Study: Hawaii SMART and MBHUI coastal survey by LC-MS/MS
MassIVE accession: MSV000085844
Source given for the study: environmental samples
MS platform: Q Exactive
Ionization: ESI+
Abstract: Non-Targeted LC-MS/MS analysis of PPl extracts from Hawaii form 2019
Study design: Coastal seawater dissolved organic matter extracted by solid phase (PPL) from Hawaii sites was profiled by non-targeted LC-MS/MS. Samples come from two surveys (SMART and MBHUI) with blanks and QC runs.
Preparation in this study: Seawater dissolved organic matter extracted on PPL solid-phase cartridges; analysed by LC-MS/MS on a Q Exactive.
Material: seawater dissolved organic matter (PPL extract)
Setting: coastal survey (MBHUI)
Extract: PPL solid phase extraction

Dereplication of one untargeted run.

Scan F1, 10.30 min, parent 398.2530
Abundant: 97.102 [C7H13+] 111.117 [C8H15+] 117.055 [C5H9O3+] 139.112 [C9H15O+] 171.138 [C10H19O2+] 349.202 [C20H29O5+ loss of CH7NO]
Less abundant: 81.070 [C6H9+] 93.070 [C7H9+] 95.086 [C7H11+] 97.065 [C6H9O+] 107.086 [C8H11+] 121.101 [C9H13+] 151.075 [C9H11O2+] 211.096 257.154 271.169 289.179 317.174 331.189 331.226
Low abundance: 83.050 [C5H7O+] 109.101 [C8H13+] 119.086 121.065 133.101 [C10H13+] 135.117 147.117 159.117 215.143 229.159 237.075 261.185 299.163 303.195 303.231 313.215
Assignment: Likely formula C21H32O6 ([M+NH4]+, ion C21H36NO6+). Confidence 0.96.

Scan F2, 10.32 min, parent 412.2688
Abundant: 117.055 [C5H9O3+] 123.117 [C9H15+] 141.127 [C9H17O+]
Less abundant: 81.070 [C6H9+] 83.086 [C6H11+] 93.070 [C7H9+] 95.086 [C7H11+] 105.070 [C8H9+] 107.086 [C8H11+] 109.101 [C8H13+] 119.049 [C8H7O+] 119.086 [C9H11+] 121.065 [C8H9O+] 121.101 [C9H13+] 133.065 [C9H9O+] 133.101 [C10H13+] 135.080 [C9H11O+] 145.086 [C7H13O3+] 147.080 [C10H11O+] 149.096 [C10H13O+] 161.096 [C11H13O+] 163.112 [C11H15O+] 175.112 [C12H15O+] 177.091 [C11H13O2+] 191.107 [C12H15O2+] 255.122 285.184 303.195 313.179 317.210 331.190 345.205 345.242 363.214 377.231 395.243
Assignment: Likely formula C22H34O6 ([M+NH4]+, ion C22H38NO6+). Confidence 0.98.

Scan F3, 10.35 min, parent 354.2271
Abundant: 97.102 [C7H13+] 111.117 [C8H15+] 139.112 [C9H15O+] 171.138 [C10H19O2+] 305.175
Less abundant: 97.065 [C6H9O+] 121.101 [C9H13+] 193.050 [C10H9O4+] 287.164 [C18H23O3+ loss of CH9NO2]
Low abundance: 81.070 83.050 83.086 93.070 95.086 107.049 115.076 145.086 157.122 159.080 161.060 173.096 179.070 187.111 193.086 207.101 227.143
Assignment: Likely formula C19H28O5 ([M+NH4]+, ion C19H32NO5+). Confidence 0.98.

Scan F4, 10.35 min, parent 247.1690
Abundant: 145.101 [C11H13+] 159.117 [C12H15+ loss of C4H8O2] 173.133 [C13H17+ loss of C3H6O2] 187.148 [C14H19+ loss of C2H4O2] 201.164 [C15H21+ loss of CH2O2] 247.169 [C16H23O2+ (precursor)]
Less abundant: 81.070 [C6H9+] 91.055 [C7H7+] 93.070 [C7H9+] 95.086 [C7H11+] 105.070 [C8H9+] 107.086 [C8H11+] 109.102 [C8H13+] 117.070 [C9H9+] 119.086 [C9H11+] 121.101 [C9H13+] 124.087 131.086 [C10H11+] 133.101 [C10H13+] 135.117 [C10H15+] 147.117 [C11H15+] 149.096 [C10H13O+ loss of C6H10O] 159.081 [C11H11O+ loss of C5H12O] 161.132 [C12H17+ loss of C4H6O2] 163.112 [C11H15O+ loss of C5H8O] 169.101 [C13H13+ loss of C3H10O2] 173.096 [C12H13O+ loss of C4H10O] 177.091 [C11H13O2+ loss of C5H10] 187.076 187.112 [C13H15O+ loss of C3H8O] 191.107 [C12H15O2+ loss of C4H8] 205.122 [C13H17O2+ loss of C3H6] 215.107 215.143 [C15H19O+ loss of CH4O] 219.174 [C15H23O+ loss of CO] 229.159 [C16H21O+ loss of H2O]
Assignment: The ion is C16H23O2+. Confidence 1.00.

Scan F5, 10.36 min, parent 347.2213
Abundant: 81.071 [C6H9+] 95.086 [C7H11+] 107.086 [C8H11+] 109.102 [C8H13+] 119.086 [C9H11+] 121.101 [C9H13+] 133.101 [C10H13+] 145.101 [C11H13+] 159.117 [C12H15+] 269.190 [C19H25O+ loss of C2H6O3] 287.201 [C19H27O2+ loss of C2H4O2] 297.185 [C20H25O2+ loss of CH6O2] 315.159 315.196 [C20H27O3+ loss of CH4O] 329.211 347.221 [C21H31O4+ (precursor)]
Less abundant: 93.070 [C7H9+] 105.070 [C8H9+] 123.117 [C9H15+] 131.086 [C10H11+] 135.081 [C9H11O+] 135.117 [C10H15+] 147.117 [C11H15+] 149.096 [C10H13O+] 157.101 [C12H13+] 161.132 [C12H17+] 171.117 [C13H15+] 173.132 [C13H17+] 185.133 [C14H17+] 213.128 [C15H17O+] 227.143 [C16H19O+] 227.179 255.138 255.174 [C18H23O+ loss of C3H8O3] 273.185 [C18H25O2+ loss of C3H6O2] 301.216
Assignment: The ion is C21H31O4+. Confidence 1.00.

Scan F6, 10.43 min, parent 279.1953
Abundant: 145.101 [C11H13+] 201.164 [C15H21+ loss of C2H6O3] 247.169 [C16H23O2+ loss of CH4O]
Less abundant: 81.070 [C6H9+] 95.086 [C7H11+] 107.086 [C8H11+] 109.101 [C8H13+] 115.039 [C5H7O3+] 119.086 [C9H11+] 121.101 [C9H13+] 131.086 [C10H11+] 149.023 159.117 [C12H15+] 163.112 [C11H15O+] 187.148 [C14H19+ loss of C3H8O3] 191.107 [C12H15O2+ loss of C5H12O] 205.122 [C13H17O2+ loss of C4H10O] 219.174 [C15H23O+ loss of C2H4O2] 229.159 [C16H21O+ loss of CH6O2] 247.133 279.195 [C17H27O3+ (precursor)]
Low abundance: 93.070 [C7H9+] 105.070 [C8H9+] 117.070 123.117 133.101 [C10H13+] 135.081 135.117 [C10H15+] 147.117 [C11H15+] 149.096 173.096 173.132 [C13H17+] 177.091 205.158 [C14H21O+ loss of C3H6O2] 219.138 [C14H19O2+ loss of C3H8O] 261.185
Assignment: The ion is C17H27O3+. Confidence 1.00.

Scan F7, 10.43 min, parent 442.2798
Abundant: 117.055 [C5H9O3+] 171.138 [C10H19O2+]
Less abundant: 81.070 [C6H9+] 93.070 [C7H9+] 95.086 [C7H11+] 97.065 [C6H9O+] 97.102 [C7H13+] 105.070 [C8H9+] 107.086 [C8H11+] 109.102 [C8H13+] 111.117 [C8H15+] 119.086 [C9H11+] 121.101 [C9H13+] 123.117 [C9H15+] 133.065 [C9H9O+] 133.101 [C10H13+] 135.117 [C10H15+] 139.112 [C9H15O+] 145.086 [C7H13O3+] 145.101 [C11H13+] 147.081 [C10H11O+] 147.117 [C11H15+] 149.096 [C10H13O+] 161.081 [C7H13O4+] 161.096 [C11H13O+] 163.112 [C11H15O+] 175.112 [C12H15O+] 177.091 [C11H13O2+] 191.107 [C12H15O2+] 192.029 [C9H6NO4+] 206.045 [C10H8NO4+] 333.206 361.239 [C22H33O4+ loss of CH7NO3] 365.233 [C21H33O5+ loss of C2H7NO2] 375.216 393.226
Assignment: Likely formula C23H36O7 ([M+NH4]+, ion C23H40NO7+). Confidence 0.95.

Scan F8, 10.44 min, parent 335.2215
Abundant: 81.070 [C6H9+] 93.070 [C7H9+] 95.086 [C7H11+] 105.070 [C8H9+] 107.086 [C8H11+] 109.102 [C8H13+] 117.055 [C5H9O3+] 119.086 [C9H11+] 121.101 [C9H13+] 123.117 [C9H15+] 131.086 [C10H11+] 133.101 [C10H13+] 135.080 [C9H11O+] 135.117 [C10H15+] 145.101 [C11H13+] 147.117 [C11H15+] 149.096 [C10H13O+] 159.117 [C12H15+] 161.132 [C12H17+] 165.091 [C10H13O2+] 173.133 [C13H17+] 187.112 [C13H15O+] 187.148 [C14H19+] 201.127 [C14H17O+] 215.143 [C15H19O+] 215.179 243.138 243.175 [C17H23O+ loss of C3H8O3] 257.190 [C18H25O+ loss of C2H6O3] 261.185 [C17H25O2+ loss of C3H6O2] 275.201 [C18H27O2+ loss of C2H4O2] 285.184 303.160 303.196 [C19H27O3+ loss of CH4O] 317.211 [C20H29O3+ loss of H2O] 335.221 [C20H31O4+ (precursor)]
Assignment: The ion is C20H31O4+. Confidence 1.00.

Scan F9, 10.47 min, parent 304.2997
Abundant: 91.055 [C7H7+] 212.237 [C14H30N+ loss of C7H8] 304.300 [C21H38N+ (precursor)]
Low abundance: 81.070 95.086 226.167 230.162 244.143 244.177 272.171 286.188
Assignment: Benzododecinium, CCCCCCCCCCCC[N+](C)(C)Cc1ccccc1 or a close isomer (C21H38N, [M]+). Class: Benzene and substituted derivatives. Confidence 0.97.
Ranked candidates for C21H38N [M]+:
- Benzododecinium, CCCCCCCCCCCC[N+](C)(C)Cc1ccccc1 0.97
- something else 0.03

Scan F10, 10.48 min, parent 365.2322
Abundant: 81.070 [C6H9+] 93.070 [C7H9+] 95.086 [C7H11+] 105.070 [C8H9+] 107.086 [C8H11+] 109.102 [C8H13+] 119.086 [C9H11+] 121.101 [C9H13+] 123.081 [C8H11O+] 123.117 [C9H15+] 131.086 [C10H11+] 133.101 [C10H13+] 135.081 [C9H11O+] 135.117 [C10H15+] 145.101 [C11H13+] 147.117 [C11H15+] 149.096 [C10H13O+] 149.133 [C11H17+] 157.101 [C12H13+] 159.117 [C12H15+] 161.096 [C11H13O+] 161.133 [C12H17+] 171.117 [C13H15+] 173.133 [C13H17+] 185.132 [C14H17+] 199.148 [C15H19+] 213.164 [C16H21+] 227.179 [C17H23+] 255.174 [C18H23O+] 273.186 [C18H25O2+ loss of C3H8O3] 283.169 [C19H23O2+ loss of C2H10O3] 287.201 [C19H27O2+ loss of C2H6O3] 301.180 [C19H25O3+ loss of C2H8O2] 315.196 [C20H27O3+ loss of CH6O2] 315.232 333.205
Assignment: The ion is C21H33O5+. Confidence 1.00.
Ranked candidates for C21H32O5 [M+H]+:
- COC(=O)CC1CCC2C3CC(=O)CC3(C)CCC2C1(C)CC(=O)OC 0.15
- COC(=O)CC1CCC2C3CCC(=O)C3(C)CCC2C1(C)CC(=O)OC 0.11
- COC(=O)CCC1(C)C(=O)CCC2C1CCC1(C)C(C(=O)OC)CCC21 0.10
- something else 0.64

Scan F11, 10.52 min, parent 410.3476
Abundant: 85.102 [C6H13+] 89.060
Less abundant: 81.070 [C6H9+] 83.086 [C6H11+] 87.045 [C4H7O2+] 87.081 [C5H11O+] 95.086 [C7H11+] 103.076 [C5H11O2+] 107.086 [C8H11+] 109.102 [C8H13+] 117.055 [C5H9O3+] 119.086 [C9H11+] 121.101 [C9H13+] 123.117 [C9H15+] 131.107 [C7H15O2+] 133.086 141.164 [C10H21+] 145.086 [C7H13O3+] 177.112 229.216 243.232 301.179 315.231 343.226 361.236 393.319
Low abundance: 93.070 [C7H9+] 99.117 [C7H15+] 147.117 [C11H15+] 159.117 [C12H15+] 185.190 [C12H25O+] 301.215 325.216 344.184 361.196 375.254
Assignment: Likely formula C21H44O6 ([M+NH4]+, ion C21H48NO6+). Class: Organooxygen compounds. Confidence 0.94.

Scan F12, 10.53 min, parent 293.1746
Abundant: 101.060 [C5H9O2+] 129.055 [C6H9O3+] 191.107 [C12H15O2+] 219.138 [C14H19O2+ loss of C3H6O2] 233.154 [C15H21O2+ loss of C2H4O2] 261.148 [C16H21O3+ loss of CH4O] 261.184
Less abundant: 81.070 [C6H9+] 85.065 [C5H9O+] 93.070 [C7H9+] 95.086 [C7H11+] 105.070 [C8H9+] 107.086 [C8H11+] 109.102 [C8H13+] 119.086 [C9H11+] 121.101 [C9H13+] 123.117 [C9H15+] 131.086 [C10H11+] 133.101 [C10H13+] 135.081 [C9H11O+] 135.117 [C10H15+] 145.101 [C11H13+] 147.117 [C11H15+] 149.096 [C10H13O+] 149.132 [C11H17+] 159.117 [C12H15+] 173.133 [C13H17+] 177.091 [C11H13O2+] 187.148 [C14H19+] 201.127 [C14H17O+ loss of C3H8O3] 201.164 [C15H21+ loss of C2H4O4] 215.179 [C16H23+ loss of CH2O4] 219.170 233.188 243.174 275.200
Assignment: Likely formula C17H24O4 ([M+H]+, ion C17H25O4+). Confidence 0.94.
Ranked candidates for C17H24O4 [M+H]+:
- COC(=O)CCCC(=O)c1cc(C(C)C)c(OC)cc1C 0.11
- methyl 5-(4-ethoxy-2,3,6-trimethylphenyl)-5-oxopentanoate, CCOc1cc(C)c(C(=O)CCCC(=O)OC)c(C)c1C 0.06
- something else 0.83

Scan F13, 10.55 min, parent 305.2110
Abundant: 85.102 [C6H13+] 89.060 245.190 [C17H25O+ loss of C2H4O2] 273.185
Less abundant: 81.070 [C6H9+] 83.086 [C6H11+] 87.045 [C4H7O2+] 91.055 [C7H7+] 92.058 93.070 [C7H9+] 95.086 [C7H11+] 97.102 [C7H13+] 105.070 [C8H9+] 107.086 [C8H11+] 109.102 [C8H13+] 119.086 [C9H11+] 121.101 [C9H13+] 133.101 [C10H13+] 135.117 [C10H15+] 145.101 [C11H13+] 147.117 [C11H15+] 157.101 [C12H13+] 159.117 [C12H15+] 161.133 [C12H17+] 171.117 [C13H15+] 185.132 [C14H17+] 193.050 213.164 [C16H21+ loss of C3H8O3] 213.241 227.179 [C17H23+ loss of C2H6O3] 231.174 [C16H23O+ loss of C3H6O2] 245.154 [C16H21O2+ loss of C3H8O] 255.174 273.149 287.200 305.210 [C19H29O3+ (precursor)]
Assignment: The ion is C19H29O3+. Confidence 1.00.

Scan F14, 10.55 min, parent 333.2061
Abundant: 91.055 [C7H7+] 92.058 119.086 [C9H11+] 120.089 136.112 137.116 273.185 [C18H25O2+ loss of C2H4O2] 301.180 [C19H25O3+ loss of CH4O]
Less abundant: 81.070 [C6H9+] 93.070 [C7H9+] 95.086 [C7H11+] 105.070 [C8H9+] 107.086 [C8H11+] 109.101 [C8H13+] 121.101 [C9H13+] 133.101 [C10H13+] 145.101 [C11H13+] 147.117 [C11H15+] 157.101 [C12H13+] 159.117 [C12H15+] 171.117 [C13H15+] 173.133 [C13H17+] 185.133 [C14H17+] 199.148 [C15H19+] 213.164 [C16H21+] 223.148 [C17H19+] 240.269 241.159 [C17H21O+ loss of C3H8O3] 241.272 255.175 [C18H23O+ loss of C2H6O3] 259.170 [C17H23O2+ loss of C3H6O2] 269.154 [C18H21O2+ loss of C2H8O2] 283.170 [C19H23O2+ loss of CH6O2] 301.216 315.233 333.205 [C20H29O4+ (precursor)]
Assignment: The ion is C20H29O4+. Confidence 0.97.
Ranked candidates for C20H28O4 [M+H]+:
- COC(=O)C1C(C(=O)OC)C23CCCCCC12C1=C3CCCCC1 0.17
- COC(=O)CC12CC3C4CC5(CC(=O)OC)CC3C(C1)C(C5)C4C2 0.05
- COC(=O)C1C2C3=C(CCCC3)C(C3CCCCC32)C1C(=O)OC 0.03
- COC(=O)C1(C)CCCC2(C)C3=CC(=O)OC(C(C)C)C3=CCC12 0.03
- something else 0.72

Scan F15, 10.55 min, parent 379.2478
Abundant: 81.070 [C6H9+] 93.070 [C7H9+] 95.086 [C7H11+] 105.070 [C8H9+] 107.086 [C8H11+] 109.102 [C8H13+] 117.055 [C5H9O3+] 119.086 [C9H11+] 121.101 [C9H13+] 123.117 [C9H15+] 131.086 [C10H11+] 133.101 [C10H13+] 135.117 [C10H15+] 145.101 [C11H13+] 147.117 [C11H15+] 149.096 [C10H13O+] 149.133 [C11H17+] 159.117 [C12H15+] 161.096 [C11H13O+] 161.133 [C12H17+] 173.133 [C13H17+] 203.107 [C13H15O2+] 269.190 [C19H25O+] 287.201 [C19H27O2+ loss of C3H8O3] 297.185 301.217 [C20H29O2+ loss of C2H6O3] 315.196 [C20H27O3+ loss of C2H8O2] 329.211 347.219
Less abundant: 123.081 [C8H11O+] 157.101 [C12H13+] 171.117 [C13H15+] 185.133 [C14H17+] 191.070 [C11H11O3+] 227.179 241.195 [C18H25+]
Assignment: The ion is C22H35O5+. Confidence 1.00.

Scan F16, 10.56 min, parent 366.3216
Abundant: 85.102 [C6H13+] 89.060 91.055 [C7H7+] 133.086 274.229 330.316
Less abundant: 83.086 [C6H11+] 87.045 [C4H7O2+] 87.081 [C5H11O+] 95.086 [C7H11+] 97.102 [C7H13+] 99.117 [C7H15+] 103.076 [C5H11O2+] 109.102 [C8H13+] 151.096 [C6H15O4+] 195.123 [C8H19O5+] 238.253 [C16H32N+] 240.269 [C16H34N+] 243.232 289.215 299.200 317.210 331.227 349.236 349.294
Low abundance: 81.070 [C6H9+] 107.086 [C8H11+] 117.055 [C5H9O3+] 119.086 [C9H11+] 121.101 [C9H13+] 131.107 [C7H15O2+] 133.101 141.164 [C10H21+] 229.216 271.206 303.231
Assignment: Likely formula C19H40O5 ([M+NH4]+, ion C19H44NO5+). Class: Organooxygen compounds. Confidence 0.96.

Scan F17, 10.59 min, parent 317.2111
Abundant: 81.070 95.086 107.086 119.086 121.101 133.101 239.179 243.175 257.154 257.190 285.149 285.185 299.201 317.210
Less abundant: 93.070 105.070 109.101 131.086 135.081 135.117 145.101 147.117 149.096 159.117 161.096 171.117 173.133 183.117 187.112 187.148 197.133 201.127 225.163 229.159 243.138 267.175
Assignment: No annotation.

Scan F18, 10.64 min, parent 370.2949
Abundant: 85.102 [C6H13+] 89.060 121.065 [C8H9O+] 165.091 [C10H13O2+] 227.128 [C12H19O4+]
Less abundant: 93.070 [C7H9+] 95.050 [C6H7O+] 95.086 [C7H11+] 121.101 [C9H13+] 133.086 139.075 [C8H11O2+] 147.081 [C10H11O+] 261.185 321.205 338.215
Low abundance: 81.071 [C6H9+] 91.055 [C7H7+] 105.070 107.086 [C8H11+] 109.102 [C8H13+] 117.055 119.086 123.117 149.133 159.117 183.102 201.164 209.117 243.174 271.169 275.201 279.197 289.180 293.214 303.195 338.177
Assignment: Likely formula C21H36O4 ([M+NH4]+, ion C21H40NO4+). Class: Phenol ethers. Confidence 0.97.
Ranked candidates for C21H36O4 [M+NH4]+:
- CCCCCCC(C)(C)c1ccc(OCCOCCOCCO)cc1 0.29
- something else 0.71
